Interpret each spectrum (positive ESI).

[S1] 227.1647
- 109.101;100 C8H13+ (loss of C5H10O3)
- 149.133;22 C11H17+ (loss of C2H6O3)
- 127.112;18 C8H15O+ (loss of C5H8O2)
- 133.101;17 C10H13+ (loss of C3H10O3)
- 191.143;15 C13H19O+ (loss of 2 H2O)
- 121.101;14 C9H13+ (loss of C4H10O3)
- 107.086;13 C8H11+ (loss of C5H12O3)
- 173.133;11 C13H17+ (loss of 3 H2O)
- 93.070;10 C7H9+ (loss of C6H14O3)
- 195.102;9
- 135.081;8
- 209.153;7 C13H21O2+ (loss of H2O)
- 95.086;6 C7H11+ (loss of C6H12O3)
- 149.096;5 C10H13O+ (loss of C3H10O2)
- 85.065;5 C5H9O+ (loss of C8H14O2)
- 151.112;5 C10H15O+ (loss of C3H8O2)
- 97.065;5 C6H9O+ (loss of C7H14O2)
- 83.049;4 C5H7O+ (loss of C8H16O2)
- 81.070;4 C6H9+ (loss of C7H14O3)
- 167.107;4 C10H15O2+ (loss of C3H8O)
- 147.117;4
- 195.065;4
- 123.081;3
- 131.086;3
- 167.071;3
- 121.065;3
- 119.086;3
- 109.065;3
- 163.076;3
- 105.070;3
- 79.055;3
- 153.091;3
- 139.112;2
- 177.091;2
- 139.076;2
- 111.081;2
ID: Ion C13H23O3+, likely [M+H]+ of C13H22O3; structure open. Observed at 402 s.

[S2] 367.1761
- 367.174;100 C19H27O7+ (precursor)
- 349.166;62 C19H25O6+ (loss of H2O)
- 229.123;60 C15H17O2+ (loss of C4H10O5)
- 271.133;57 C17H19O3+ (loss of C2H8O4)
- 289.144;51 C17H21O4+ (loss of C2H6O3)
- 243.138;50 C16H19O2+ (loss of C3H8O5)
- 187.112;48 C13H15O+ (loss of C6H12O6)
- 159.117;47 C12H15+
- 145.101;47
- 303.160;46 C18H23O4+ (loss of CH2O2 + H2O)
- 159.081;45 C11H11O+
- 173.096;45 C12H13O+ (loss of C7H14O6)
- 107.086;44 C8H11+
- 331.154;44 C19H23O5+ (loss of 2 H2O)
- 81.070;44 C6H9+
- 119.086;44 C9H11+
- 109.065;44 C7H9O+
- 215.107;43 C14H15O2+ (loss of C5H12O5)
- 317.139;42 C18H21O5+ (loss of CH6O2)
- 109.101;42 C8H13+
- 93.070;41 C7H9+
- 95.086;40 C7H11+
- 121.101;40 C9H13+
- 161.097;40 C11H13O+
- 261.150;39
- 157.101;38 C12H13+
- 135.081;38 C9H11O+
- 123.081;38 C8H11O+
- 183.117;37 C14H15+ (loss of C5H12O7)
- 201.092;36 C13H13O2+ (loss of C6H14O5)
- 201.128;36 C14H17O+ (loss of C5H10O6)
- 105.070;36 C8H9+
- 275.128;36 C16H19O4+ (loss of C3H8O3)
- 133.101;36 C10H13+
- 321.171;35 C18H25O5+ (loss of CH2O2)
- 171.117;34 C13H15+ (loss of C6H12O7)
ID: Ion C19H27O7+, likely [M+H]+ of C19H26O7; structure open. Observed at 392 s.

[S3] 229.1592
- 229.159;100 C16H21O+ (precursor)
- 109.101;24 C8H13+ (loss of C8H8O)
- 187.112;23 C13H15O+ (loss of C3H6)
- 169.102;21 C13H13+ (loss of C3H8O)
- 169.086;20
- 137.096;20 C9H13O+ (loss of C7H8)
- 179.107;16
- 165.091;16
- 197.081;15
- 133.101;15 C10H13+ (loss of C6H8O)
- 109.065;14 C7H9O+ (loss of C9H12)
- 151.112;13 C10H15O+ (loss of C6H6)
- 137.060;12
- 93.070;11 C7H9+ (loss of C9H12O)
- 151.076;11
- 211.149;11 C16H19+ (loss of H2O)
- 95.086;10 C7H11+ (loss of C9H10O)
- 111.081;10 C7H11O+ (loss of C9H10)
- 119.086;10 C9H11+ (loss of C7H10O)
- 169.123;9
- 161.096;9 C11H13O+ (loss of C5H8)
- 81.070;9 C6H9+ (loss of C10H12O)
- 183.102;9
- 123.081;7 C8H11O+ (loss of C8H10)
- 91.054;7 C7H7+ (loss of C9H14O)
- 159.117;7 C12H15+ (loss of C4H6O)
- 95.049;7 C6H7O+ (loss of C10H14)
- 107.086;6 C8H11+ (loss of C8H10O)
- 151.039;6
- 183.117;6 C14H15+ (loss of C2H6O)
- 173.096;6 C12H13O+ (loss of C4H8)
- 105.070;6 C8H9+ (loss of C8H12O)
- 145.101;5
- 211.132;5
- 85.065;5 C5H9O+ (loss of C11H12)
- 155.107;5
ID: The ion is C16H21O+. Observed at 395 s.

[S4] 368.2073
- 101.060;100 C5H9O2+
- 333.170;41 C19H25O5+ (loss of H2O + NH3)
- 287.164;35 C18H23O3+ (loss of CH7NO3)
- 112.112;29
- 351.181;20 C19H27O6+ (loss of NH3)
- 305.175;12 C18H25O4+ (loss of CH5NO2)
- 315.159;12 C19H23O4+ (loss of 2 H2O + NH3)
- 273.149;10 C17H21O3+ (loss of C2H9NO3)
- 145.101;9
- 319.155;8 C18H23O5+ (loss of CH7NO)
- 351.144;8
- 301.144;7 C18H21O4+ (loss of CH9NO2)
- 255.138;7 C17H19O2+ (loss of C2H11NO4)
- 259.169;7 C17H23O2+ (loss of C2H7NO4)
- 107.086;7 C8H11+
- 159.117;7 C12H15+
- 119.086;7 C9H11+
- 333.133;7
- 171.117;7 C13H15+ (loss of C6H15NO6)
- 291.160;6 C17H23O4+ (loss of C2H7NO2)
- 336.145;6
- 305.139;6 C17H21O5+ (loss of C2H9NO)
- 315.196;6
- 157.102;6 C12H13+
- 245.154;6 C16H21O2+ (loss of C3H9NO4)
- 213.128;6
- 187.112;6 C13H15O+ (loss of C6H15NO5)
- 269.154;6 C18H21O2+ (loss of CH9NO4)
- 105.070;5 C8H9+
- 262.108;5
- 333.206;5
- 161.096;5 C11H13O+
- 173.097;5 C12H13O+ (loss of C7H17NO5)
- 227.144;5 C16H19O+ (loss of C3H11NO5)
- 185.133;5 C14H17+ (loss of C5H13NO6)
- 95.086;5 C7H11+
ID: The ion is C19H30NO6+. Observed at 423 s.

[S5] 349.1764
- 257.129;100 C15H17N2O2+ (loss of C3H8O3)
- 285.124;96 C16H17N2O3+ (loss of C2H8O2)
- 317.150;46 C17H21N2O4+ (loss of CH4O)
- 229.134;10 C14H17N2O+ (loss of C4H8O4)
- 243.114;6 C14H15N2O2+ (loss of C4H10O3)
- 212.107;4 C14H14NO+ (loss of C4H11NO4)
- 240.102;4
- 138.092;3
- 148.039;3
ID: Ion C18H25N2O5+, likely [M+H]+ of C18H24N2O5; structure open. Observed at 422 s.

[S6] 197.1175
- 105.070;100 C8H9+ (loss of C3H8O3)
- 133.065;69 C9H9O+ (loss of C2H8O2)
- 165.091;42 C10H13O2+ (loss of CH4O)
- 137.096;32 C9H13O+ (loss of C2H4O2)
- 197.117;21 C11H17O3+ (precursor)
- 123.081;16 C8H11O+ (loss of C3H6O2)
- 91.054;15 C7H7+ (loss of C4H10O3)
- 79.055;15 C6H7+ (loss of C5H10O3)
- 93.070;11 C7H9+ (loss of C4H8O3)
- 179.107;11 C11H15O2+ (loss of H2O)
- 109.065;11 C7H9O+ (loss of C4H8O2)
- 119.086;9 C9H11+ (loss of C2H6O3)
- 137.060;7 C8H9O2+ (loss of C3H8O)
- 107.086;7 C8H11+ (loss of C3H6O3)
- 107.049;7 C7H7O+ (loss of C4H10O2)
- 95.049;5 C6H7O+ (loss of C5H10O2)
- 147.081;5 C10H11O+ (loss of CH6O2)
- 121.065;5 C8H9O+ (loss of C3H8O2)
- 135.117;5 C10H15+ (loss of CH2O3)
- 115.054;5 C9H7+ (loss of C2H10O3)
- 109.101;4 C8H13+ (loss of C3H4O3)
- 75.044;4 C3H7O2+ (loss of C8H10O)
- 135.081;4 C9H11O+ (loss of C2H6O2)
- 133.101;4
- 95.086;3
- 81.070;3
- 161.096;3
- 103.054;3
- 97.065;2
- 87.044;2
- 123.044;2
- 151.112;2
ID: The ion is C11H17O3+. Observed at 411 s.

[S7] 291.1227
- 121.029;100 C7H5O2+ (loss of C9H14O3)
- 245.117;25 C15H17O3+ (loss of CH2O2)
- 217.086;25 C13H13O3+ (loss of C3H6O2)
- 135.081;23 C9H11O+ (loss of C7H8O4)
- 231.102;20 C14H15O3+ (loss of C2H4O2)
- 123.044;19 C7H7O2+ (loss of C9H12O3)
- 259.096;17 C15H15O4+ (loss of CH4O)
- 213.091;16 C14H13O2+ (loss of C2H6O3)
- 189.091;12 C12H13O2+ (loss of C4H6O3)
- 171.081;11 C12H11O+ (loss of C4H8O4)
- 291.123;9 C16H19O5+ (precursor)
- 121.065;9 C8H9O+ (loss of C8H10O4)
- 197.081;8 C10H13O4+ (loss of C6H6O)
- 183.066;7 C9H11O4+ (loss of C7H8O)
- 205.098;7
- 185.096;6 C13H13O+ (loss of C3H6O4)
- 203.107;6 C13H15O2+ (loss of C3H4O3)
- 241.086;5 C15H13O3+ (loss of CH6O2)
- 161.096;5 C11H13O+ (loss of C5H6O4)
- 157.101;4 C12H13+ (loss of C4H6O5)
- 215.107;4
- 273.149;4
- 93.070;4
- 145.101;3
- 171.117;3
- 95.049;3
- 231.136;3
- 131.086;3
- 107.049;3
- 107.086;3
- 173.096;3
- 199.076;3
- 143.086;3
- 105.070;3
- 213.125;2
- 119.086;2
ID: The ion is C16H19O5+. Observed at 411 s.

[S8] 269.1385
- 191.107;100 C12H15O2+ (loss of C2H6O3)
- 177.091;58 C11H13O2+ (loss of C3H8O3)
- 131.086;42 C10H11+ (loss of C4H10O5)
- 159.081;40 C11H11O+ (loss of C3H10O4)
- 205.086;35 C12H13O3+ (loss of C2H8O2)
- 237.112;32 C13H17O4+ (loss of CH4O)
- 117.070;27 C9H9+ (loss of C5H12O5)
- 163.076;20 C10H11O2+ (loss of C4H10O3)
- 219.102;18 C13H15O3+ (loss of CH6O2)
- 161.096;17
- 133.101;14 C10H13+ (loss of C4H8O5)
- 119.086;14 C9H11+ (loss of C5H10O5)
- 135.081;12 C9H11O+ (loss of C5H10O4)
- 149.096;11 C10H13O+ (loss of C4H8O4)
- 209.117;10
- 107.086;10 C8H11+ (loss of C6H10O5)
- 187.076;10 C12H11O2+ (loss of C2H10O3)
- 195.102;9 C11H15O3+ (loss of C3H6O2)
- 145.101;8
- 251.128;8 C14H19O4+ (loss of H2O)
- 105.070;7 C8H9+ (loss of C6H12O5)
- 123.081;7 C8H11O+ (loss of C6H10O4)
- 121.101;7 C9H13+ (loss of C5H8O5)
- 109.065;7 C7H9O+ (loss of C7H12O4)
- 251.164;7
- 163.112;6 C11H15O+ (loss of C3H6O4)
- 95.086;6 C7H11+ (loss of C7H10O5)
- 159.117;6 C12H15+ (loss of C2H6O5)
- 93.070;6 C7H9+ (loss of C7H12O5)
- 173.096;6 C12H13O+ (loss of C2H8O4)
- 193.122;6 C12H17O2+ (loss of C2H4O3)
- 91.054;6 C7H7+ (loss of C7H14O5)
- 151.076;5
- 121.065;5 C8H9O+ (loss of C6H12O4)
- 173.133;5 C13H17+ (loss of CH4O5)
- 99.044;5
ID: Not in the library, but it fragments like a known compound (COC(=O)C1=CC(O)C23OOC1CC2(C)CCC3C(C)C) offset by -28.0313 = -C2H4. So [M+H]+ of C14H20O5. The scaffold is a hypothesis. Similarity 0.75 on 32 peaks. Observed at 405 s.

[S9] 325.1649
- 127.076;100 C7H11O2+ (loss of C10H14O4)
- 233.117;65 C14H17O3+ (loss of C3H8O3)
- 275.128;43 C16H19O4+ (loss of CH6O2)
- 247.133;37 C15H19O3+ (loss of C2H6O3)
- 109.065;35 C7H9O+
- 307.154;32 C17H23O5+ (loss of H2O)
- 325.165;32 C17H25O6+ (precursor)
- 81.070;29 C6H9+
- 149.060;27 C9H9O2+ (loss of C8H16O4)
- 139.076;26 C8H11O2+ (loss of C9H14O4)
- 177.091;26 C11H13O2+ (loss of C6H12O4)
- 187.112;26 C13H15O+ (loss of C4H10O5)
- 141.091;23 C8H13O2+ (loss of C9H12O4)
- 229.123;22 C15H17O2+ (loss of C2H8O4)
- 293.138;21 C16H21O5+ (loss of CH4O)
- 121.065;20 C8H9O+
- 149.096;20 C10H13O+ (loss of C7H12O5)
- 205.123;19 C13H17O2+ (loss of C4H8O4)
- 219.138;19 C14H19O2+ (loss of C3H6O4)
- 215.107;19 C14H15O2+ (loss of C3H10O4)
- 159.117;17 C12H15+ (loss of C5H10O6)
- 173.096;16 C12H13O+ (loss of C5H12O5)
- 201.128;15 C14H17O+ (loss of C3H8O5)
- 145.102;15
- 279.159;15 C16H23O4+ (loss of CH2O2)
- 119.086;15 C9H11+
- 125.060;15 C7H9O2+
- 107.086;14 C8H11+
- 289.144;14 C17H21O4+ (loss of 2 H2O)
- 159.081;14 C11H11O+ (loss of C6H14O5)
- 133.101;13 C10H13+ (loss of C7H12O6)
- 175.076;13 C11H11O2+ (loss of C6H14O4)
- 105.070;13 C8H9+
- 161.096;13 C11H13O+ (loss of C6H12O5)
- 93.070;13 C7H9+
- 121.101;13 C9H13+
ID: Ion C17H25O6+, likely [M+H]+ of C17H24O6; structure open. Observed at 397 s.

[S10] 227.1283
- 149.096;100 C10H13O+ (loss of C2H6O3)
- 195.102;80 C11H15O3+ (loss of CH4O)
- 151.112;71 C10H15O+ (loss of C2H4O3)
- 213.112;60
- 177.091;54 C11H13O2+ (loss of CH6O2)
- 167.107;46 C10H15O2+ (loss of C2H4O2)
- 111.044;35 C6H7O2+ (loss of C6H12O2)
- 121.101;26 C9H13+ (loss of C3H6O4)
- 131.086;25 C10H11+ (loss of C2H8O4)
- 133.101;14 C10H13+ (loss of C2H6O4)
- 93.070;11 C7H9+ (loss of C5H10O4)
- 107.086;9 C8H11+ (loss of C4H8O4)
- 135.081;6 C9H11O+ (loss of C3H8O3)
- 105.070;6 C8H9+ (loss of C4H10O4)
- 95.086;6 C7H11+ (loss of C5H8O4)
- 81.070;5 C6H9+ (loss of C6H10O4)
- 125.060;5 C7H9O2+ (loss of C5H10O2)
- 139.112;4
- 109.101;4 C8H13+ (loss of C4H6O4)
- 79.054;4 C6H7+ (loss of C6H12O4)
- 91.054;4 C7H7+ (loss of C5H12O4)
- 123.117;4 C9H15+ (loss of C3H4O4)
- 109.065;4 C7H9O+ (loss of C5H10O3)
- 127.039;3
- 227.127;3 C12H19O4+ (precursor)
- 123.081;3 C8H11O+ (loss of C4H8O3)
- 151.077;2
- 83.049;2 C5H7O+ (loss of C7H12O3)
- 95.049;2 C6H7O+ (loss of C6H12O3)
ID: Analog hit: Methyl jasmonate | CCC=CCC1C(=O)CCC1CC(=O)OC | [M+H]+ | delta +1.9793 | +O -CH2. Likely C12H18O4, observed as [M+H]+. Treat the relationship as a lead only. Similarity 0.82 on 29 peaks. Observed at 423 s.

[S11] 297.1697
- 223.133;100 C13H19O3+ (loss of C3H6O2)
- 177.128;19 C12H17O+ (loss of C4H8O4)
- 205.123;16 C13H17O2+ (loss of C3H8O3)
- 219.102;14 C13H15O3+ (loss of C3H10O2)
- 237.148;14 C14H21O3+ (loss of C2H4O2)
- 297.170;14 C16H25O5+ (precursor)
- 191.107;12 C12H15O2+ (loss of C4H10O3)
- 119.086;12 C9H11+ (loss of C7H14O5)
- 131.086;12 C10H11+ (loss of C6H14O5)
- 135.117;12 C10H15+ (loss of C6H10O5)
- 181.123;12 C11H17O2+ (loss of C5H8O3)
- 145.101;12
- 159.117;11 C12H15+ (loss of C4H10O5)
- 279.159;11 C16H23O4+ (loss of H2O)
- 173.096;11
- 133.101;11 C10H13+ (loss of C6H12O5)
- 177.091;11 C11H13O2+ (loss of C5H12O3)
- 205.086;10
- 107.086;10 C8H11+ (loss of C8H14O5)
- 93.070;10 C7H9+
- 159.081;10 C11H11O+ (loss of C5H14O4)
- 95.086;10 C7H11+
- 121.101;10 C9H13+ (loss of C7H12O5)
- 163.112;9 C11H15O+ (loss of C5H10O4)
- 195.138;9 C12H19O2+ (loss of C4H6O3)
- 149.096;9 C10H13O+ (loss of C6H12O4)
- 187.112;9 C13H15O+ (loss of C3H10O4)
- 161.096;8 C11H13O+ (loss of C5H12O4)
- 265.145;8 C15H21O4+ (loss of CH4O)
- 123.081;8 C8H11O+ (loss of C8H14O4)
- 219.138;8 C14H19O2+ (loss of C2H6O3)
- 105.070;8 C8H9+ (loss of C8H16O5)
- 135.081;8 C9H11O+ (loss of C7H14O4)
- 109.065;8 C7H9O+ (loss of C9H16O4)
- 81.070;8 C6H9+
- 109.101;8 C8H13+ (loss of C8H12O5)
ID: The ion is C16H25O5+. Observed at 412 s.

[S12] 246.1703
- 109.101;100 C8H13+ (loss of C4H11NO4)
- 197.118;84 C11H17O3+ (loss of CH7NO)
- 127.112;65 C8H15O+ (loss of C4H9NO3)
- 154.123;62 C9H16NO+ (loss of C3H8O3)
- 179.107;45 C11H15O2+ (loss of CH9NO2)
- 211.133;29 C12H19O3+ (loss of H2O + NH3)
- 137.096;28 C9H13O+ (loss of C3H11NO3)
- 246.170;27 C12H24NO4+ (precursor)
- 123.117;20 C9H15+ (loss of C3H9NO4)
- 173.117;20 C9H17O3+ (loss of C3H7NO)
- 228.160;19 C12H22NO3+ (loss of H2O)
- 229.144;18 C12H21O4+ (loss of NH3)
- 155.107;15 C9H15O2+ (loss of C3H9NO2)
- 119.086;14 C9H11+ (loss of C3H13NO4)
- 97.065;13 C6H9O+ (loss of C6H15NO3)
- 161.096;10 C11H13O+ (loss of CH11NO3)
- 95.086;9 C7H11+ (loss of C5H13NO4)
- 151.112;7 C10H15O+ (loss of C2H9NO3)
- 133.101;7 C10H13+ (loss of C2H11NO4)
- 137.060;6
- 169.123;6 C10H17O2+ (loss of C2H7NO2)
- 95.049;6 C6H7O+ (loss of C6H17NO3)
- 93.070;5 C7H9+ (loss of C5H15NO4)
- 91.054;5 C7H7+ (loss of C5H17NO4)
- 139.076;5
- 169.086;5 C9H13O3+ (loss of C3H11NO)
- 172.133;5 C9H18NO2+ (loss of C3H6O2)
- 141.091;5 C8H13O2+ (loss of C4H11NO2)
- 109.065;4 C7H9O+ (loss of C5H15NO3)
- 81.070;4
- 197.081;3
- 129.091;3
- 107.086;3
- 136.112;3
- 229.107;3
- 121.065;3
ID: The ion is C12H24NO4+. Observed at 399 s.

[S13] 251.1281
- 251.128;100 C14H19O4+ (precursor)
- 209.118;52 C12H17O3+ (loss of C2H2O)
- 193.086;42 C11H13O3+ (loss of C3H6O)
- 125.024;31 C6H5O3+ (loss of C8H14O)
- 191.106;21 C12H15O2+ (loss of C2H4O2)
- 107.086;16 C8H11+ (loss of C6H8O4)
- 145.101;14
- 233.153;14
- 173.097;14 C12H13O+ (loss of C2H6O3)
- 149.096;13 C10H13O+ (loss of C4H6O3)
- 83.086;13 C6H11+ (loss of C8H8O4)
- 131.086;12 C10H11+ (loss of C4H8O4)
- 233.118;12 C14H17O3+ (loss of H2O)
- 167.070;12 C9H11O3+ (loss of C5H8O)
- 205.123;11 C13H17O2+ (loss of CH2O2)
- 105.070;10 C8H9+ (loss of C6H10O4)
- 177.091;10 C11H13O2+ (loss of C3H6O2)
- 109.101;10 C8H13+ (loss of C6H6O4)
- 163.112;10 C11H15O+ (loss of C3H4O3)
- 121.101;10 C9H13+ (loss of C5H6O4)
- 219.102;9 C13H15O3+ (loss of CH4O)
- 119.086;9 C9H11+ (loss of C5H8O4)
- 135.081;9 C9H11O+ (loss of C5H8O3)
- 153.091;9 C9H13O2+ (loss of C5H6O2)
- 93.070;9 C7H9+ (loss of C7H10O4)
- 159.117;8 C12H15+ (loss of C2H4O4)
- 111.081;8 C7H11O+ (loss of C7H8O3)
- 159.081;8 C11H11O+ (loss of C3H8O3)
- 173.133;8 C13H17+ (loss of CH2O4)
- 125.096;8 C8H13O+ (loss of C6H6O3)
- 177.128;8 C12H17O+ (loss of C2H2O3)
- 95.049;8 C6H7O+ (loss of C8H12O3)
- 133.101;8 C10H13+ (loss of C4H6O4)
- 147.081;8 C10H11O+ (loss of C4H8O3)
- 151.076;7 C9H11O2+ (loss of C5H8O2)
- 137.096;7 C9H13O+ (loss of C5H6O3)
ID: The ion is C14H19O4+. Observed at 419 s.

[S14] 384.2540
- 324.233;100 C22H30NO+ (loss of C2H4O2)
- 268.170;75 C18H22NO+ (loss of C6H12O2)
- 384.254;30 C24H34NO3+ (precursor)
- 188.107;16 C12H14NO+ (loss of C12H20O2)
- 212.107;16 C14H14NO+ (loss of C10H20O2)
- 269.178;15 C18H23NO+•
- 226.123;11 C15H16NO+ (loss of C9H18O2)
- 242.154;11 C16H20NO+ (loss of C8H14O2)
- 349.165;10
- 367.176;8
- 335.149;7
- 289.143;6
- 93.070;6 C7H9+
- 317.139;6
- 223.135;6
- 240.139;6 C16H18NO+ (loss of C8H16O2)
- 321.170;6
- 214.123;6 C14H16NO+ (loss of C10H18O2)
- 109.101;6 C8H13+
- 307.154;6
- 303.159;6
- 243.138;5 C16H19O2+ (loss of C8H15NO)
- 331.154;5
- 271.133;5 C17H19O3+ (loss of C7H15N)
- 331.191;5
- 184.112;4 C13H14N+
- 349.202;4
- 119.086;4 C9H11+
- 145.101;4
- 171.117;4 C13H15+
- 109.065;4
- 222.128;4
- 176.107;4
- 261.149;4
- 107.086;4
- 173.097;4
ID: The ion is C24H34NO3+. Observed at 422 s.

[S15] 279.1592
- 279.158;100 C16H23O4+ (precursor)
- 261.149;22 C16H21O3+ (loss of H2O)
- 173.096;20 C12H13O+ (loss of C4H10O3)
- 219.102;19 C13H15O3+ (loss of C3H8O)
- 219.138;17 C14H19O2+ (loss of C2H4O2)
- 145.101;17
- 201.091;17 C13H13O2+ (loss of C3H10O2)
- 159.117;16 C12H15+ (loss of C4H8O4)
- 205.086;14 C12H13O3+ (loss of C4H10O)
- 187.112;14 C13H15O+ (loss of C3H8O3)
- 177.091;13 C11H13O2+ (loss of C5H10O2)
- 159.081;13 C11H11O+ (loss of C5H12O3)
- 233.117;13 C14H17O3+ (loss of C2H6O)
- 131.086;13 C10H11+ (loss of C6H12O4)
- 201.127;12 C14H17O+ (loss of C2H6O3)
- 119.086;12 C9H11+ (loss of C7H12O4)
- 191.107;12 C12H15O2+ (loss of C4H8O2)
- 173.133;12 C13H17+ (loss of C3H6O4)
- 233.154;11 C15H21O2+ (loss of CH2O2)
- 93.070;11 C7H9+ (loss of C9H14O4)
- 107.086;11 C8H11+ (loss of C8H12O4)
- 109.065;11 C7H9O+ (loss of C9H14O3)
- 205.123;10 C13H17O2+ (loss of C3H6O2)
- 105.070;10 C8H9+ (loss of C8H14O4)
- 135.081;10 C9H11O+ (loss of C7H12O3)
- 95.086;10 C7H11+ (loss of C9H12O4)
- 247.133;10 C15H19O3+ (loss of CH4O)
- 161.096;10 C11H13O+ (loss of C5H10O3)
- 133.101;10 C10H13+ (loss of C6H10O4)
- 81.070;10 C6H9+ (loss of C10H14O4)
- 247.095;10
- 123.081;9 C8H11O+ (loss of C8H12O3)
- 157.101;9 C12H13+ (loss of C4H10O4)
- 163.076;9 C10H11O2+ (loss of C6H12O2)
- 261.112;9
- 187.075;8
ID: The ion is C16H23O4+. Observed at 405 s.

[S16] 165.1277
- 165.128;100 C11H17O+ (precursor)
- 95.049;72 C6H7O+ (loss of C5H10)
- 109.065;24 C7H9O+ (loss of C4H8)
- 119.086;17 C9H11+ (loss of C2H6O)
- 105.070;14 C8H9+ (loss of C3H8O)
- 147.117;13 C11H15+ (loss of H2O)
- 107.086;13 C8H11+ (loss of C3H6O)
- 123.081;11 C8H11O+ (loss of C3H6)
- 137.096;10 C9H13O+ (loss of C2H4)
- 147.081;9
- 91.054;6 C7H7+ (loss of C4H10O)
- 95.086;5 C7H11+ (loss of C4H6O)
- 93.070;5 C7H9+ (loss of C4H8O)
- 121.101;5 C9H13+ (loss of C2H4O)
- 81.070;5 C6H9+ (loss of C5H8O)
- 109.101;4 C8H13+ (loss of C3H4O)
- 79.055;3 C6H7+ (loss of C5H10O)
- 137.060;3
- 123.117;2
- 137.133;2
- 133.065;2
- 83.086;2
ID: The ion is C11H17O+. Observed at 424 s.

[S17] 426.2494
- 192.139;100 C12H18NO+
- 426.251;85 C22H36NO7+ (precursor)
- 175.112;83 C12H15O+
- 193.123;73 C12H17O2+
- 210.149;51 C12H20NO2+
- 408.238;49 C22H34NO6+ (loss of H2O)
- 139.076;37 C8H11O2+
- 109.065;30 C7H9O+
- 165.128;28 C11H17O+
- 394.224;20 C21H32NO6+ (loss of CH4O)
- 147.117;19 C11H15+
- 391.177;18
- 97.065;18 C6H9O+
- 133.101;16 C10H13+
- 81.070;15 C6H9+
- 79.055;15 C6H7+
- 156.102;12 C8H14NO2+
- 211.134;12 C12H19O3+
- 377.161;12
- 390.230;12
- 135.044;12 C8H7O2+
- 105.070;12 C8H9+
- 228.160;11 C12H22NO3+ (loss of C10H14O4)
- 228.124;11 C11H18NO4+ (loss of C11H18O3)
- 216.124;11 C10H18NO4+
- 110.060;11 C6H8NO+
- 409.191;11
- 107.086;11 C8H11+
- 331.156;11
- 313.144;10 C19H21O4+ (loss of C3H15NO3)
- 164.144;10 C11H18N+
- 107.049;10 C7H7O+
- 345.172;9
- 111.081;9 C7H11O+
- 373.163;9
- 359.151;9
ID: The ion is C22H36NO7+. Observed at 400 s.

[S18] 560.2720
- 446.229;100 C23H32N3O6+ (loss of C4H6N2O2)
- 515.251;38 C26H35N4O7+ (loss of CH3NO)
- 401.208;35 C22H29N2O5+ (loss of C5H9N3O3)
- 244.170;24 C16H22NO+
- 261.196;21 C16H25N2O+
- 331.202;19 C19H27N2O3+
- 543.247;17 C27H35N4O8+ (loss of NH3)
- 136.076;15 C8H10NO+
- 560.274;13 C27H38N5O8+ (precursor)
- 126.128;12 C8H16N+
- 121.065;11 C8H9O+
- 109.101;10 C8H13+
- 428.219;9 C23H30N3O5+ (loss of C4H8N2O3)
- 429.202;9 C23H29N2O6+ (loss of C4H9N3O2)
- 314.175;9 C19H24NO3+
- 456.213;9 C24H30N3O6+ (loss of C3H8N2O2)
- 542.260;8
- 525.238;8
- 286.180;8 C18H24NO2+
- 386.209;7
- 88.039;6 C3H6NO2+
- 151.112;6 C10H15O+
- 289.192;6 C17H25N2O2+
- 133.101;5 C10H13+
- 272.165;5 C17H22NO2+
- 341.186;4 C20H25N2O3+
- 81.070;4 C6H9+
- 514.268;4 C26H36N5O6+ (loss of CH2O2)
- 233.093;4 C12H13N2O3+
- 101.060;4 C5H9O2+
- 89.060;4
- 147.044;4
- 501.235;4
- 107.049;3
- 303.207;3
- 383.197;3
ID: Ion C27H38N5O8+, likely [M+H]+ of C27H37N5O8; structure open. Observed at 388 s.

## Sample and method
Source given for the study: environmental samples
Acquired on: Q Exactive
This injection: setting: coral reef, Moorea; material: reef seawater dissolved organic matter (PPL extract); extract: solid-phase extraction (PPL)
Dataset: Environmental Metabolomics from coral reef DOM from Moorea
